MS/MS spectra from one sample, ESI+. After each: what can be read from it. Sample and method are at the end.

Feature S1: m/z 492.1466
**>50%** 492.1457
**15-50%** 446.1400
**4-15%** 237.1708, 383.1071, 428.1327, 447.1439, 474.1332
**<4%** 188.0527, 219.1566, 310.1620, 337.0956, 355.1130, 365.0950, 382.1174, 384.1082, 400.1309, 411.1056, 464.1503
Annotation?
Formula only (level 4): C20H19F2N7O6, [M+H]+. Retention time: 2.0 min.
Annotated peaks: 382.1174 C15H17FN5O6+; 411.1056 C18H15N6O6+ loss of C2H5F2N; 428.1327 C18H18N7O6+ loss of C2H2F2; 446.1400 C19H18F2N7O4+ loss of CH2O2; 464.1503 C19H20F2N7O5+ loss of CO; 474.1332 C20H18F2N7O5+ loss of H2O; 492.1457 C20H20F2N7O6+ precursor

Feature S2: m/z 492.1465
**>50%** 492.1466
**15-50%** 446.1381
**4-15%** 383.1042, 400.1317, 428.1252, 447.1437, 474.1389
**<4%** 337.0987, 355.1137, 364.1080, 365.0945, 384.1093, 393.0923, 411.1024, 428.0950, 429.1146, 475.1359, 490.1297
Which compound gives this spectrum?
Ion C20H21ClF2N9O2+; neutral C20H20ClF2N9O2, RDBE 14; structure open. Retention time: 2.1 min.
Annotated peaks: 365.0945 C18H11F2N6O+; 400.1317 C18H16F2N7O2+ loss of C2H5ClN2; 428.0950 C18H13ClF2N9+ loss of C2H8O2; 428.1252 C19H18ClFN8O+•; 429.1146 C19H16ClF2N8+ loss of CH5NO2; 446.1381 C19H20ClFN8O2+•; 474.1389 C20H19ClF2N9O+ loss of H2O; 492.1466 C20H21ClF2N9O2+ precursor

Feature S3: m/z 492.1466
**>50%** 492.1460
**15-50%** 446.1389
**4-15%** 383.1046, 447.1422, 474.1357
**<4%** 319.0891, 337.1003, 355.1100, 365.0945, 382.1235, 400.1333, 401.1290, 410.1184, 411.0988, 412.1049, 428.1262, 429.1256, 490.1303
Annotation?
Best formula C20H19F2N7O6 as [M+H]+; not identified further. Retention time: 2.1 min.
Annotated peaks: 382.1235 C18H14F2N7O+; 410.1184 C19H14F2N7O2+ loss of CH6O4; 428.1262 C19H16F2N7O3+ loss of CH2O2 + H2O; 446.1389 C19H18F2N7O4+ loss of CH2O2; 474.1357 C20H18F2N7O5+ loss of H2O; 492.1460 C20H20F2N7O6+ precursor

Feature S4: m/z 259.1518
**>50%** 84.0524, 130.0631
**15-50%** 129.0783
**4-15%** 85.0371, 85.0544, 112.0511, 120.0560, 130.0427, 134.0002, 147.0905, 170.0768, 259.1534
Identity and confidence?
No annotation. Retention time: 2.4 min.

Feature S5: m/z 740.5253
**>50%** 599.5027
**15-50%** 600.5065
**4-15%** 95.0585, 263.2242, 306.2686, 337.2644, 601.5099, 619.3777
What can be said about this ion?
[M+H]+ of PE 36:4, C41H74NO8P (rule-based lipid annotation). Retention time: 5.5 min.
Annotated peaks: 263.2242 C17H29NO+•; 599.5027 C39H67O4+

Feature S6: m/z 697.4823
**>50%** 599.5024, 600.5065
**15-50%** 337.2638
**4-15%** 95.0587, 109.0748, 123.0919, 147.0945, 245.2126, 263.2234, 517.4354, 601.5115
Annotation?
Likely formula C39H69O8P ([M+H]+, ion C39H70O8P+). Retention time: 5.8 min.
Annotated peaks: 517.4354 C30H62O4P+; 599.5024 C39H67O4+ loss of H3PO4

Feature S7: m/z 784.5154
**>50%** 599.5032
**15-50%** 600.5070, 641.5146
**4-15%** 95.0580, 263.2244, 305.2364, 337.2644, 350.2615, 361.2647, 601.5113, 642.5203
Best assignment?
PS 36:4, C42H74NO10P, [M+H]+; phosphatidylserine by its class-specific fragments. Retention time: 5.9 min.
Annotated peaks: 263.2244 C17H29NO+•; 599.5032 C39H67O4+; 641.5146 C41H69O5+

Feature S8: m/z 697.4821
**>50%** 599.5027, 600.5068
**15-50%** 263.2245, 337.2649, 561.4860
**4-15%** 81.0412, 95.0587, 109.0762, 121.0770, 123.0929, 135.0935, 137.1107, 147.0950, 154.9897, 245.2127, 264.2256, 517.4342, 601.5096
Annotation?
Likely formula C39H69O8P ([M+H]+, ion C39H70O8P+). Likely class: Glycerophospholipids. Retention time: 5.9 min.
Annotated peaks: 154.9897 C6H4O3P+; 561.4860 C36H65O4+; 599.5027 C39H67O4+ loss of H3PO4

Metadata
Source: Fistulina hepatica
Instrument: impact HD
Setting: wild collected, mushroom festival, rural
Material: mushroom fruiting body tissue
Extract: methanol
Study: Mount Pisgah Mushrooms 2019 Samples
Tags: Mushrooms, Mount Pisgah
